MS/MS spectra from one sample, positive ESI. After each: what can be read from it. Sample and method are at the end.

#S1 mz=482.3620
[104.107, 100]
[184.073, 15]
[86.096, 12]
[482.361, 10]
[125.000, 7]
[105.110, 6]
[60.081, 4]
Lipid LPC O-16:0 (C24H52NO6P, [M+H]+), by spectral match. RT = 5.3 min.
Peak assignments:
  m/z 60.081 C3H10N+
  m/z 86.096 C5H12N+
  m/z 104.107 C5H14NO+
  m/z 125.000 C2H6O4P+
  m/z 184.073 C5H15NO4P+
  m/z 482.361 C24H53NO6P+ (precursor)

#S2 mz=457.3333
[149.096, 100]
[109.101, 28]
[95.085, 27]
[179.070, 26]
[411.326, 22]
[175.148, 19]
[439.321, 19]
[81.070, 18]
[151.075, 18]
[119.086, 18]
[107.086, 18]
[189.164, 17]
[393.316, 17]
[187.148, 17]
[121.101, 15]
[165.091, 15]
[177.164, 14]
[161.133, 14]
Likely formula C29H44O4 ([M+H]+, ion C29H45O4+). (p = 0.85). RT = 5.2 min.
Possible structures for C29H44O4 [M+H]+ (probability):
  11% 30-Norhederagenin, C=C1CCC2(C(=O)O)CCC3(C)C(=CCC4C5(C)CCC(O)C(C)(CO)C5CCC43C)C2C1
  4% CC(C)=CCCC1=C2C(CC3(C)C2CC(O)C2C4(C)CCC(O)C(C)C4CCC23C)OC1=O
  85% not listed
Peak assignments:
  m/z 81.070 C6H9+
  m/z 95.085 C7H11+
  m/z 107.086 C8H11+
  m/z 109.101 C8H13+
  m/z 119.086 C9H11+
  m/z 121.101 C9H13+
  m/z 149.096 C10H13O+
  m/z 151.075 C9H11O2+
  m/z 161.133 C12H17+
  m/z 165.091 C10H13O2+
  m/z 175.148 C13H19+
  m/z 177.164 C13H21+
  m/z 179.070 C10H11O3+
  m/z 187.148 C14H19+
  m/z 189.164 C14H21+
  m/z 393.316 C28H41O+
  m/z 411.326 C28H43O2+
  m/z 439.321 C29H43O3+

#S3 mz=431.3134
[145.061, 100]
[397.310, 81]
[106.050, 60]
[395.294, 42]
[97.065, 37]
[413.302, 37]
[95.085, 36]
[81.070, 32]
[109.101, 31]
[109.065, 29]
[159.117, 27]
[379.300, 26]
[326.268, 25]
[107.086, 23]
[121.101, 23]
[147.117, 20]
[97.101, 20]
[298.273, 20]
Likely formula C22H42N2O6 ([M+H]+, ion C22H43N2O6+). Likely class: Carboxylic acids and derivatives. (p = 0.98). RT = 5.3 min.
Possible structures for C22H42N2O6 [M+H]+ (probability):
  17% N-3-hydroxy-13-methyl-hexadecanoyl glycyl-serine, CC(C)CCCCCCCCCCCC(O)CC(=O)NCC(=O)NC(CO)C(=O)O
  3% CCCCCCCCCCCCCCC(O)CC(=O)NCC(=O)NC(CO)C(=O)O (in silico)
  80% not listed
Peak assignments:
  m/z 81.070 C6H9+
  m/z 95.085 C7H11+
  m/z 97.065 C6H9O+
  m/z 97.101 C7H13+
  m/z 106.050 C3H8NO3+
  m/z 107.086 C8H11+
  m/z 109.065 C7H9O+
  m/z 109.101 C8H13+
  m/z 121.101 C9H13+
  m/z 145.061 C5H9N2O3+
  m/z 147.117 C11H15+
  m/z 159.117 C12H15+
  m/z 298.273 C18H36NO2+
  m/z 326.268 C19H36NO3+
  m/z 413.302 C22H41N2O5+

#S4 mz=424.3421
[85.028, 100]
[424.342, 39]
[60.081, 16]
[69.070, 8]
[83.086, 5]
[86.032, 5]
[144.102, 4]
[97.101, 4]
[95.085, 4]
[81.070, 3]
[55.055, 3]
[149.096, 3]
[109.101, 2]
The ion is C25H46NO4+. (p = 1.00). RT = 5.2 min.
Peak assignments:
  m/z 60.081 C3H10N+
  m/z 69.070 C5H9+
  m/z 83.086 C6H11+
  m/z 85.028 C4H5O2+
  m/z 424.342 C25H46NO4+ (precursor)

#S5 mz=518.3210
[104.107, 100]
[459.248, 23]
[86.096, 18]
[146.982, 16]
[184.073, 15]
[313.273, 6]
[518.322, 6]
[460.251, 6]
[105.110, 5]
LPC 16:0, C24H50NO7P, [M+Na]+ (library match). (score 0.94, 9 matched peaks). RT = 5.2 min.
Peak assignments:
  m/z 86.096 C5H12N+
  m/z 104.107 C5H14NO+
  m/z 146.982 C2H5NaO4P+
  m/z 313.273 C19H37O3+
  m/z 459.248 C21H41NaO7P+
  m/z 518.322 C24H50NNaO7P+ (precursor)

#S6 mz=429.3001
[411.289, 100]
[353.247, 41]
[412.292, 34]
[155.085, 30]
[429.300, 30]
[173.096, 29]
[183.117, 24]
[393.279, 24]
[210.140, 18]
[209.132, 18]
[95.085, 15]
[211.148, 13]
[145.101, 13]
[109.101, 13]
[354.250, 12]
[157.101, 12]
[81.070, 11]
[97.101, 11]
The ion is C27H41O4+. (p = 1.00). RT = 5.2 min.
Peak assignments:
  m/z 81.070 C6H9+
  m/z 95.085 C7H11+
  m/z 97.101 C7H13+
  m/z 109.101 C8H13+
  m/z 145.101 C11H13+
  m/z 155.085 C12H11+
  m/z 157.101 C12H13+
  m/z 173.096 C12H13O+
  m/z 183.117 C14H15+
  m/z 209.132 C16H17+
  m/z 210.140 C16H18+•
  m/z 211.148 C16H19+
  m/z 353.247 C24H33O2+
  m/z 393.279 C27H37O2+
  m/z 411.289 C27H39O3+
  m/z 429.300 C27H41O4+ (precursor)

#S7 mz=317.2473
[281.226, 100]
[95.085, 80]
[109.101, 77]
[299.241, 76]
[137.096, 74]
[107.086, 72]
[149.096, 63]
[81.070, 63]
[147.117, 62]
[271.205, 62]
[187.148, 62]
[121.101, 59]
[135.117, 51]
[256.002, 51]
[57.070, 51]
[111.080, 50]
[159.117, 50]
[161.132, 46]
Tentative: pregnenolone (C21H32O2, [M+H]+), C12CCC(C(C)=O)C1(C)CCC1C2CC=C2CC(O)CCC21C, or a close isomer. RT = 5.2 min.
Peak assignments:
  m/z 81.070 C6H9+
  m/z 95.085 C7H11+
  m/z 107.086 C8H11+
  m/z 109.101 C8H13+
  m/z 121.101 C9H13+
  m/z 135.117 C10H15+
  m/z 147.117 C11H15+
  m/z 159.117 C12H15+
  m/z 161.132 C12H17+
  m/z 187.148 C14H19+
  m/z 281.226 C21H29+

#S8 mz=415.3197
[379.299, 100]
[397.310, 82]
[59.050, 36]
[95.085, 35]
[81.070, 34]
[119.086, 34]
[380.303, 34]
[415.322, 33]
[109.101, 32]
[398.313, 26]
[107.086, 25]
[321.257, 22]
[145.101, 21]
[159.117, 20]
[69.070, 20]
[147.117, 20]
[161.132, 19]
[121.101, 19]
Best ion formula, uncertain: C27H43O3+. (p = 0.89). RT = 5.2 min.
Possible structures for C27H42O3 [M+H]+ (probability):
  7% CC(C=CCC(C)(C)O)C1CCC2C3=CC=C4CC(O)CC(O)C4(C)C3CCC21C
  4% CC(C=CCC(C)(C)O)C1CCC2C3C(=O)C=C4CC(O)CCC4(C)C3CCC12C
  4% CC1=C(C=CC2=CCCC3(C)C2CCC3C(C)CCCC(C)(C)O)CC(O)CC1=O
  85% not listed
Peak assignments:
  m/z 59.050 C3H7O+
  m/z 69.070 C5H9+
  m/z 81.070 C6H9+
  m/z 95.085 C7H11+
  m/z 107.086 C8H11+
  m/z 109.101 C8H13+
  m/z 119.086 C9H11+
  m/z 121.101 C9H13+
  m/z 145.101 C11H13+
  m/z 147.117 C11H15+
  m/z 159.117 C12H15+
  m/z 161.132 C12H17+
  m/z 321.257 C24H33+
  m/z 379.299 C27H39O+
  m/z 397.310 C27H41O2+
  m/z 415.322 C27H43O3+ (precursor)

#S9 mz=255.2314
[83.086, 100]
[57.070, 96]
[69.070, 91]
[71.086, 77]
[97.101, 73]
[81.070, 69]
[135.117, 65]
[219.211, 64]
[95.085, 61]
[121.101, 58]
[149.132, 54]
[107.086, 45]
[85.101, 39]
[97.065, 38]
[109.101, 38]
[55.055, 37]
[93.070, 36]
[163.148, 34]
The ion is C16H31O2+. (p = 1.00). RT = 5.2 min.
Peak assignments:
  m/z 55.055 C4H7+
  m/z 57.070 C4H9+
  m/z 69.070 C5H9+
  m/z 71.086 C5H11+
  m/z 81.070 C6H9+
  m/z 83.086 C6H11+
  m/z 85.101 C6H13+
  m/z 93.070 C7H9+
  m/z 95.085 C7H11+
  m/z 97.065 C6H9O+
  m/z 97.101 C7H13+
  m/z 107.086 C8H11+
  m/z 109.101 C8H13+
  m/z 121.101 C9H13+
  m/z 135.117 C10H15+
  m/z 219.211 C16H27+

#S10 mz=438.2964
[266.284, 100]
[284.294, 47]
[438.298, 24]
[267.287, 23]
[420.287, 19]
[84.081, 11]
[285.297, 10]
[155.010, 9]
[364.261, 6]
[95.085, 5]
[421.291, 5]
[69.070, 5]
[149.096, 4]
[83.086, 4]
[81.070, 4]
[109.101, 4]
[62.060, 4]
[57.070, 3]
[M+H]+ of C21H44NO6P. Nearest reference: LPE O-16:1; the fit is partial. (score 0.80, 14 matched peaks). RT = 5.3 min.
Peak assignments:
  m/z 81.070 C6H9+
  m/z 83.086 C6H11+
  m/z 84.081 C5H10N+
  m/z 95.085 C7H11+
  m/z 155.010 C3H8O5P+
  m/z 266.284 C18H36N+
  m/z 284.294 C18H38NO+
  m/z 364.261 C18H39NO4P+
  m/z 420.287 C21H43NO5P+
  m/z 438.298 C21H45NO6P+ (precursor)

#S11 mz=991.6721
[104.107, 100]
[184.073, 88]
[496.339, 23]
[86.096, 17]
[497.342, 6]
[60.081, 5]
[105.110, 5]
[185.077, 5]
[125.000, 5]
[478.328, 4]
The ion is C48H101N2O14P2+. (p = 0.98). RT = 5.2 min.
Peak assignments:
  m/z 60.081 C3H10N+
  m/z 86.096 C5H12N+
  m/z 104.107 C5H14NO+
  m/z 125.000 C2H6O4P+
  m/z 184.073 C5H15NO4P+
  m/z 478.328 C24H49NO6P+

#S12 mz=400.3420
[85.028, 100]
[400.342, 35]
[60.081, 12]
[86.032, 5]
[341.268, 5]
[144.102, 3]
The ion is C23H46NO4+. (p = 1.00). RT = 5.3 min.
Peak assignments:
  m/z 60.081 C3H10N+
  m/z 85.028 C4H5O2+
  m/z 341.268 C20H37O4+
  m/z 400.342 C23H46NO4+ (precursor)

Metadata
Species: Mus musculus
Acquired on: Q-Exactive
Preparation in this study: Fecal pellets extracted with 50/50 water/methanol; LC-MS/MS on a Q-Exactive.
Setting: In chamber
Material: feces
Cage: 1
Treatment: intermittent hypoxia (IHH)
Extract: 50/50 water/methanol
Medium: high-fat diet
Genotype: LDLR knockout
Time: collection 11
Dose: 8 weeks
Latitude and longitude as deposited: 32.84 N, 117.26 W
Study: Mouse Fecal Metabolites
Tags: Mouse, Fecal, Feces
